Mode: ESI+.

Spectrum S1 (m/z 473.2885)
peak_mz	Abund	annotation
71.0491	100	C4H7O+
71.0855	32	C5H11+
83.0854	79	C6H11+
111.0803	52	C7H11O+
113.0959	30	C7H13O+
129.0908	38	C7H13O2+
161.0957	38	C11H13O+
189.0907	58	C12H13O2+
277.1429	48	C16H21O4+
347.2208	50	C21H31O4+
Assignment: The ion is C28H41O6+. Estimated probability 0.95. Observed at 314 s.

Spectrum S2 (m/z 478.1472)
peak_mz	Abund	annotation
396.0853	32	C24H14NO5+ (loss of C2H10O3)
400.1170	22	C24H18NO5+ (loss of C2H6O3)
410.1013	59	C25H16NO5+ (loss of CH8O3)
411.1074	25
428.1118	91	C25H18NO6+ (loss of CH6O2)
429.1175	33
442.1338	28
446.1226	14	C25H20NO7+ (loss of CH4O)
460.1463	72
478.1499	100	C26H24NO8+ (precursor)
Assignment: C26H24NO8+; most likely C26H23NO8 as [M+H]+. No structure assigned. Estimated probability 0.96. Observed at 327 s.

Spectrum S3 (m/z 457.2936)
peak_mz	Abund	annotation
81.0698	62	C6H9+
95.0853	43	C7H11+
107.0853	37	C8H11+
109.1010	35	C8H13+
123.1166	63	C9H15+
142.0472	35
314.0472	53
421.2745	50
439.2843	75	C28H39O4+ (loss of H2O)
457.2934	100	C28H41O5+ (precursor)
Assignment: Best ion formula, uncertain: C28H41O5+. Estimated probability 0.75. Observed at 319 s.

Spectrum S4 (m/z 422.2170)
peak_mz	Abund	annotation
74.0599	28	C3H8NO+
102.0548	21	C4H8NO2+
120.0653	100	C4H10NO3+
243.1375	16	C16H19O2+
261.1480	24	C16H21O3+
303.1584	7	C18H23O4+
368.1847	7	C22H26NO4+ (loss of 3 H2O)
386.1953	12	C22H28NO5+ (loss of 2 H2O)
404.2061	16	C22H30NO6+ (loss of H2O)
422.2128	8	C22H32NO7+ (precursor)
Assignment: C22H32NO7+; most likely C22H31NO7 as [M+H]+. No structure assigned. Likely class: Carboxylic acids and derivatives. Estimated probability 0.88. Observed at 301 s.

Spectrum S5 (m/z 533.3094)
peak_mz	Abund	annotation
67.0543	31	C5H7+
85.0646	81	C5H9O+
95.0490	38	C6H7O+
113.0595	97	C6H9O2+
269.1896	60	C19H25O+
299.2361	44	C21H31O+
411.2884	79	C27H39O3+
457.2576	48	C27H37O6+ (loss of C3H8O2)
515.2996	100	C30H43O7+ (loss of H2O)
533.3098	39	C30H45O8+ (precursor)
Assignment: The ion is C30H45O8+. Estimated probability 0.99. Observed at 327 s.

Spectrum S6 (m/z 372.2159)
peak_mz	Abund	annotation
138.0547	100	C7H8NO2+
139.0582	5
140.0703	9	C7H10NO2+
182.0809	25	C9H12NO3+
300.1952	11	C19H26NO2+ (loss of C3H4O2)
328.1904	6	C20H26NO3+ (loss of C2H4O)
344.2211	19	C21H30NO3+ (loss of CO)
345.2242	3
372.2148	7	C22H30NO4+ (precursor)
Assignment: The ion is C22H30NO4+. Estimated probability 0.95. Observed at 321 s.

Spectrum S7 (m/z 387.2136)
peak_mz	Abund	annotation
81.0698	1	C6H9+
145.1009	2	C11H13+
173.1321	2	C13H17+
187.1478	2	C14H19+
199.1480	2	C15H19+
247.1665	11	C14H24NaO2+
327.1948	3	C21H27O3+ (loss of H5NaO2)
342.2064	2
369.2038	3	C21H30NaO4+ (loss of H2O)
387.2134	100	C21H32NaO5+ (precursor)
Assignment: C21H32NaO5+; most likely C21H32O5 as [M+Na]+. No structure assigned. Estimated probability 0.91. Observed at 310 s.

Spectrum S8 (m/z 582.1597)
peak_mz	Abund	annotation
243.0648	25	C14H11O4+
271.0597	12	C15H11O5+
272.0670	8
455.1126	6	C27H19O7+
483.1068	6	C28H19O8+ (loss of CH9NO4)
485.1223	100	C28H21O8+ (loss of CH7NO4)
486.1268	14
501.1173	6	C28H21O9+ (loss of CH7NO3)
529.1123	66	C29H21O10+ (loss of 2 H2O + NH3)
530.1156	10
Assignment: C29H28NO12+; most likely C29H24O12 as [M+NH4]+. No structure assigned. Estimated probability 0.98. Observed at 305 s.

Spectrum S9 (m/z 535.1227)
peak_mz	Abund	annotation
219.0648	19	C12H11O4+
243.0648	100	C14H11O4+
244.0681	8
271.0596	32	C15H11O5+
283.0595	15	C16H11O5+
311.0545	19	C17H11O6+
471.1065	23	C27H19O8+ (loss of CH2O2 + H2O)
475.1013	8	C26H19O9+ (loss of C2H4O2)
489.1174	16	C27H21O9+ (loss of CH2O2)
517.1124	20	C28H21O10+ (loss of H2O)
Assignment: The ion is C28H23O11+. Estimated probability 0.96. Observed at 310 s.

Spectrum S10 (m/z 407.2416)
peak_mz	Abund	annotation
109.1010	32	C8H13+
123.0438	100	C7H7O2+
187.1479	31	C14H19+
189.1635	31	C14H21+
243.1376	30	C16H19O2+
283.2050	36	C20H27O+
311.1996	53	C21H27O2+ (loss of C2H8O4)
329.2101	32	C21H29O3+ (loss of C2H6O3)
371.2207	45	C23H31O4+ (loss of 2 H2O)
407.2437	35	C23H35O6+ (precursor)
Assignment: C23H35O6+; most likely C23H34O6 as [M+H]+. No structure assigned. Likely class: Prenol lipids. Estimated probability 0.96. Observed at 298 s.

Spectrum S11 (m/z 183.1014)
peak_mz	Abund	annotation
113.9635	9
123.0438	9	C7H7O2+ (loss of C3H8O)
125.0595	11	C7H9O2+ (loss of C3H6O)
131.9741	4
139.0752	16	C8H11O2+ (loss of C2H4O)
141.0544	100	C7H9O3+ (loss of C3H6)
142.0581	5
165.0907	12	C10H13O2+ (loss of H2O)
167.0700	10	C9H11O3+ (loss of CH4)
183.1013	66	C10H15O3+ (precursor)
Assignment: C10H15O3+; most likely C10H14O3 as [M+H]+. No structure assigned. Estimated probability 0.90. Observed at 311 s.

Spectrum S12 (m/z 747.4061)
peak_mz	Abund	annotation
163.0362	8	C7H8NaO3+
245.1507	25	C14H22NaO2+
246.1542	2
279.1261	5
383.1822	3
384.1855	3
385.1974	100	C21H30NaO5+
386.2009	16
419.1729	4
Assignment: The ion is C42H60NaO10+. Likely class: Naphthopyrans. Estimated probability 0.97. Observed at 323 s.

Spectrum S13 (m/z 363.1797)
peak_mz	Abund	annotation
123.0438	100	C7H7O2+
161.0958	35	C11H13O+
163.1114	34	C11H15O+
179.1064	26	C11H15O2+
239.1425	26	C17H19O+
257.1532	47	C17H21O2+
267.1376	49	C18H19O2+ (loss of C2H8O4)
285.1480	68	C18H21O3+ (loss of C2H6O3)
303.1584	52	C18H23O4+ (loss of C2H4O2)
363.1794	35	C20H27O6+ (precursor)
Assignment: C20H27O6+; most likely C20H26O6 as [M+H]+. No structure assigned. Estimated probability 0.95. Observed at 298 s.

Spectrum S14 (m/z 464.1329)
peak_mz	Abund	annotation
147.0437	13	C9H7O2+
400.1169	30	C24H18NO5+ (loss of CH2O2 + H2O)
410.1012	41	C25H16NO5+ (loss of 3 H2O)
411.1083	20	C25H17NO5+•
413.0883	7
428.1117	100	C25H18NO6+ (loss of 2 H2O)
429.1152	15
446.1224	49	C25H20NO7+ (loss of H2O)
447.1260	8
464.1328	69	C25H22NO8+ (precursor)
Assignment: The ion is C25H22NO8+. Estimated probability 0.99. Observed at 317 s.

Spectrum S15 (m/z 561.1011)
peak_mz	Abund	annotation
325.0334	22	C17H9O7+
453.0968	16	C27H17O7+
481.0907	40	C28H17O8+ (loss of CH4O4)
497.0852	54	C28H17O9+ (loss of CH2O2 + H2O)
499.1012	100	C28H19O9+ (loss of CH2O3)
500.1073	16
515.0956	30	C28H19O10+ (loss of CH2O2)
525.0793	14	C29H17O10+ (loss of 2 H2O)
543.0842	16
561.1003	13	C29H21O12+ (precursor)
Assignment: C29H21O12+; most likely C29H20O12 as [M+H]+. No structure assigned. Estimated probability 0.94. Observed at 304 s.
Chance of each structure for C29H20O12 [M+H]+: Verrulactone E, COc1cc(O)c2c(c1)C1=CC(=O)C3(O)c4c(OC)cc(O)c5c(=O)oc6cc(O)c(O)c(c6c45)C3C1(C)OC2=O, p=0.08; Alternarlactone B, COc1cc(O)c2c(c1)C1=CC(=O)C3(O)Oc4c(O)cc5oc(=O)c6c(O)cc(OC)cc6c5c4C3C1(C)OC2=O, p=0.03; none of these, p=0.89

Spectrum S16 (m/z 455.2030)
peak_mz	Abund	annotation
135.0551	12
151.0724	16	C7H12NaO2+
205.0469	10	C9H10NaO4+
210.0370	10
223.0573	60	C9H12NaO5+
255.1351	26	C15H20NaO2+
393.2029	31	C23H30NaO4+ (loss of CH2O3)
409.1176	11
438.2251	12
455.2035	100	C24H32NaO7+ (precursor)
Assignment: C24H32NaO7+; most likely C24H32O7 as [M+Na]+. No structure assigned. Estimated probability 0.93. Observed at 323 s.

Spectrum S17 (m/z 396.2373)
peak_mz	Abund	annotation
81.0698	32	C6H9+
119.0854	38	C9H11+
145.1010	67	C11H13+
147.1165	70	C11H15+
159.1166	47	C12H15+
185.1322	52	C14H17+
203.1429	100	C14H19O+
325.1794	36	C21H25O3+ (loss of H9NO3)
343.1897	65	C21H27O4+ (loss of 2 H2O + NH3)
361.1997	49	C21H29O5+ (loss of H2O + NH3)
Assignment: The ion is C21H34NO6+. Estimated probability 1.00. Observed at 307 s.

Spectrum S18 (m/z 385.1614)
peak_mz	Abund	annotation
95.0853	4	C7H11+
107.0854	4	C8H11+
135.1166	4	C10H15+
203.1039	22	C11H16NaO2+
205.0468	83	C9H10NaO4+
206.0503	4
245.1507	6	C14H22NaO2+
297.1456	4	C17H22NaO3+ (loss of C3H4O3)
367.2620	8
385.1612	100	C20H26NaO6+ (precursor)
Assignment: C20H26NaO6+; most likely C20H26O6 as [M+Na]+. No structure assigned. Estimated probability 0.96. Observed at 298 s.

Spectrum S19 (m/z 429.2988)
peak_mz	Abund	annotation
85.0646	12	C5H9O+
97.0646	13	C6H9O+
251.1788	12	C19H23+
269.1894	100	C19H25O+
270.1927	14
289.1767	15
353.2466	13	C24H33O2+ (loss of C3H8O2)
411.2882	65	C27H39O3+ (loss of H2O)
412.2889	20
429.2984	40	C27H41O4+ (precursor)
Assignment: The ion is C27H41O4+. Estimated probability 1.00. Observed at 315 s.

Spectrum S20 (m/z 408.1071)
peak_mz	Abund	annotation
109.1010	2
123.0438	4
255.0649	2
279.0882	2
346.0703	2
347.0771	2
361.0935	3
390.0962	100	C22H16NO6+ (loss of H2O)
391.0989	17
408.1066	47	C22H18NO7+ (precursor)
Assignment: Best ion formula, uncertain: C22H18NO7+. Estimated probability 0.68. Observed at 302 s.

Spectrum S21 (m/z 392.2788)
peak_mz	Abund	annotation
57.0701	13	C4H9+
71.0855	14	C5H11+
109.1010	37	C8H13+
149.0231	100	C8H5O3+
150.0264	12
167.0335	13	C8H7O4+
329.2103	52	C21H29O3+ (loss of C2H9NO)
336.0033	11
360.0366	8
374.0526	12
Assignment: C23H38NO4+; most likely C23H34O4 as [M+NH4]+. No structure assigned. Estimated probability 0.98. Observed at 315 s.

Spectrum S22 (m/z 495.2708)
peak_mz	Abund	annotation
131.0465	1
317.1350	3	C16H22NaO5+
329.1719	1	C18H26NaO4+
387.2131	22	C21H32NaO5+
388.2166	3
425.1922	1	C23H30NaO6+ (loss of C5H10)
437.2278	1	C25H34NaO5+ (loss of C3H6O)
495.2705	100	C28H40NaO6+ (precursor)
Assignment: C28H40NaO6+; most likely C28H40O6 as [M+Na]+. No structure assigned. Estimated probability 0.98. Observed at 313 s.

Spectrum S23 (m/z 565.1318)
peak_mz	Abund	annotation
243.0648	31	C14H11O4+
271.0596	14	C15H11O5+
272.0670	16	C15H12O5+•
273.0756	18	C15H13O5+
485.1226	100	C28H21O8+ (loss of CH4O4)
486.1286	15
501.1191	14
528.1284	54
529.1189	64
546.1162	12	C29H22O11+•
Assignment: C29H25O12+; most likely C29H24O12 as [M+H]+. No structure assigned. Estimated probability 0.95. Observed at 316 s.
Chance of each structure for C29H24O12 [M+H]+: COc1cc(O)c(C(=O)O)c(-c2c(C)cc(O)c(O)c2-c2c(O)c(O)cc(C)c2-c2cc(O)cc(O)c2C(=O)O)c1 (in silico), p=0.13; none of these, p=0.87

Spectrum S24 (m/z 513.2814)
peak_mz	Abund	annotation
243.0651	1
369.2025	1
387.2133	30	C21H32NaO5+
388.2169	3
455.2389	3	C25H36NaO6+ (loss of C3H6O)
495.2695	1
513.2813	100	C28H42NaO7+ (precursor)
Assignment: C28H42NaO7+; most likely C28H42O7 as [M+Na]+. No structure assigned. Estimated probability 0.97. Observed at 296 s.

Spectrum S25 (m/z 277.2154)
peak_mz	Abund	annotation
81.0698	18	C6H9+
93.0697	22	C7H9+
95.0854	13	C7H11+
107.0854	15	C8H11+
121.1010	17	C9H13+
133.1010	15	C10H13+
147.1166	15	C11H15+
207.1375	14	C13H19O2+ (loss of C5H10)
217.1946	20	C16H25+ (loss of C2H4O2)
277.2157	100	C18H29O2+ (precursor)
Assignment: The ion is C18H29O2+. Estimated probability 1.00. Observed at 323 s.

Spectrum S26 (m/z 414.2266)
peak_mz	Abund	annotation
58.0653	46	C3H8N+
105.0697	65	C8H9+
161.1322	72	C12H17+
162.0546	49	C9H8NO2+
164.0702	73	C9H10NO2+
190.0860	65	C11H12NO2+
208.0965	60	C11H14NO3+
282.1846	86	C19H24NO+
324.1951	100	C21H26NO2+ (loss of C3H6O3)
414.2268	46	C24H32NO5+ (precursor)
Assignment: The ion is C24H32NO5+. Estimated probability 0.99. Observed at 311 s.

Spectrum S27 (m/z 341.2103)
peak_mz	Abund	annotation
81.0698	25	C6H9+
95.0854	23	C7H11+
97.0646	34	C6H9O+
107.0490	28	C7H7O+
109.1010	35	C8H13+
135.0438	53	C8H7O2+
135.1166	24	C10H15+
151.0387	55	C8H7O3+
203.1063	26	C13H15O2+
341.2103	100	C22H29O3+ (precursor)
Assignment: The ion is C22H29O3+. Estimated probability 1.00. Observed at 313 s.

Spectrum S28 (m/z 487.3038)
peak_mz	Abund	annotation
201.1635	13	C15H21+
219.1740	29	C15H23O+
313.2157	81	C21H29O2+
341.2105	41	C22H29O3+
391.2623	26	C27H35O2+ (loss of C2H8O4)
409.2728	100	C27H37O3+ (loss of C2H6O3)
410.2763	15
427.2834	19	C27H39O4+ (loss of C2H4O2)
469.2950	27	C29H41O5+ (loss of H2O)
487.3037	61	C29H43O6+ (precursor)
Assignment: The ion is C29H43O6+. Estimated probability 1.00. Observed at 308 s.

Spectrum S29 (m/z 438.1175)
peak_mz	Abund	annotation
69.0699	10	C5H9+
121.1010	8	C9H13+
277.1063	11
283.1687	6
334.0702	8	C19H12NO5+
392.1122	10	C22H18NO6+ (loss of CH2O2)
394.1981	63
420.1071	100	C23H18NO7+ (loss of H2O)
421.1108	15
438.1230	49
Assignment: C23H20NO8+; most likely C23H19NO8 as [M+H]+. No structure assigned. Estimated probability 0.92. Observed at 320 s.

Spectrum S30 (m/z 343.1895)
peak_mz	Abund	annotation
95.0490	16	C6H7O+
95.0853	14	C7H11+
123.0438	100	C7H7O2+
145.1009	17	C11H13+
203.1427	25	C14H19O+
279.1734	12	C20H23O+ (loss of CH2O2 + H2O)
297.1840	23	C20H25O2+ (loss of CH2O2)
307.1685	11	C21H23O2+ (loss of 2 H2O)
325.1790	29	C21H25O3+ (loss of H2O)
343.1894	90	C21H27O4+ (precursor)
Assignment: The ion is C21H27O4+. Likely class: Prenol lipids. Estimated probability 1.00. Observed at 318 s.

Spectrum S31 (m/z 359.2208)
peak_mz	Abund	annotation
97.0647	25	C6H9O+
107.0489	18	C7H7O+
109.1010	22	C8H13+
135.0438	34	C8H7O2+
151.0387	22	C8H7O3+
203.1064	24	C13H15O2+
323.1996	20	C22H27O2+ (loss of 2 H2O)
341.2103	100	C22H29O3+ (loss of H2O)
342.0410	19
359.2209	22	C22H31O4+ (precursor)
Assignment: The ion is C22H31O4+. Estimated probability 1.00. Observed at 313 s.

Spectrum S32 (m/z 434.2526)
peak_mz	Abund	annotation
74.0599	34	C3H8NO+
74.0963	100	C4H12N+
102.0548	37	C4H8NO2+
120.0654	78	C4H10NO3+
135.0439	23	C8H7O2+
271.2052	92	C19H27O+
378.0495	46
401.1925	49
402.1951	23
416.2431	44	C24H34NO5+ (loss of H2O)
Assignment: C24H36NO6+; most likely C24H35NO6 as [M+H]+. No structure assigned. Estimated probability 0.76. Observed at 320 s.

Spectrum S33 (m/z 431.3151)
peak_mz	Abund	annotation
121.0645	15	C8H9O+
179.1063	18	C11H15O2+
215.1790	63	C16H23+
271.2051	17	C19H27O+
317.2469	16	C21H33O2+
399.1766	24
412.2888	17
413.3039	100	C27H41O3+ (loss of H2O)
414.3070	19
431.3137	57	C27H43O4+ (precursor)
Assignment: The ion is C27H43O4+. Estimated probability 1.00. Observed at 313 s.

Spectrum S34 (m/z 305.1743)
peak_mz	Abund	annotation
113.0595	21	C6H9O2+
133.1009	4	C10H13+
139.0388	6	C7H7O3+
165.0543	41	C9H9O3+
205.0856	4	C12H13O3+
231.1012	6	C14H15O3+ (loss of C4H10O)
232.1086	7
255.1373	3
287.1636	100	C18H23O3+ (loss of H2O)
288.1670	13
Assignment: The ion is C18H25O4+. Estimated probability 1.00. Observed at 318 s.

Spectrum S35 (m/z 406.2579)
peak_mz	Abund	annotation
109.1011	21	C8H13+
120.0654	34
123.0439	55	C7H7O2+
198.1123	26	C10H16NO3+
265.1583	18
297.1841	18	C20H25O2+
325.1791	24	C21H25O3+ (loss of C2H11NO2)
343.1896	100	C21H27O4+ (loss of C2H9NO)
344.1925	17
361.2002	64	C21H29O5+ (loss of C2H7N)
Assignment: The ion is C23H36NO5+. Likely class: Prenol lipids. Estimated probability 0.99. Observed at 318 s.

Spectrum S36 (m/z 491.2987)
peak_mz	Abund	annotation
81.0698	14	C6H9+
83.0854	52	C6H11+
95.0854	65	C7H11+
107.0854	15	C8H11+
113.0959	100	C7H13O+
121.1010	50	C9H13+
123.1166	21	C9H15+
135.1166	26	C10H15+
349.1637	15	C19H25O6+
491.2988	46	C28H43O7+ (precursor)
Assignment: The ion is C28H43O7+. Estimated probability 0.93. Observed at 314 s.

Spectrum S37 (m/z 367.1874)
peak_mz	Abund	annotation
81.0698	4	C6H9+
95.0854	4	C7H11+
107.0854	3	C8H11+
109.1010	3	C8H13+
119.0854	3	C9H11+
163.0363	12	C7H8NaO3+
227.1404	17	C14H20NaO+
331.2250	3
349.2469	3
367.1867	100	C21H28NaO4+ (precursor)
Assignment: C21H28NaO4+; most likely C21H28O4 as [M+Na]+. No structure assigned. Estimated probability 0.97. Observed at 296 s.
Chance of each structure for C21H28O4 [M+Na]+: CC1CC2=C(CC3C(C)(CCC4C(C)(C)C=CC(=O)C43C)O2)C(=O)O1, p=0.04; CC1CC(=O)C2=C(O1)OC1(C)CCC3C(C)(C)C=CC(=O)C3(C)C1C2, p=0.04; CC(C=O)=CCCC(C)C1=CCC2(C)OC3=C(CC12)C(=O)CCC3O, p=0.03; none of these, p=0.89

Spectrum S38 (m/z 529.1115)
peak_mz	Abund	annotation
243.0646	30	C14H11O4+
259.0596	8	C14H11O5+
272.0673	25	C15H12O5+•
323.0541	58	C18H11O6+
455.1117	17	C27H19O7+ (loss of C2H2O3)
483.1064	16	C28H19O8+ (loss of CH2O2)
485.1220	58	C28H21O8+ (loss of CO2)
501.1171	9	C28H21O9+ (loss of CO)
511.1017	9	C29H19O9+ (loss of H2O)
529.1119	100	C29H21O10+ (precursor)
Assignment: The ion is C29H21O10+. Estimated probability 1.00. Observed at 307 s.

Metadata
Species: Alternaria
Instrument: Q Exactive
Material: fungal culture extract
Method: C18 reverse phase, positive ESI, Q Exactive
Time: 3 weeks
Extract: ethyl acetate
Project: Chemical and Genetic Fungal Diversity
Keywords: LCMS, ALTERNARIA
Accession: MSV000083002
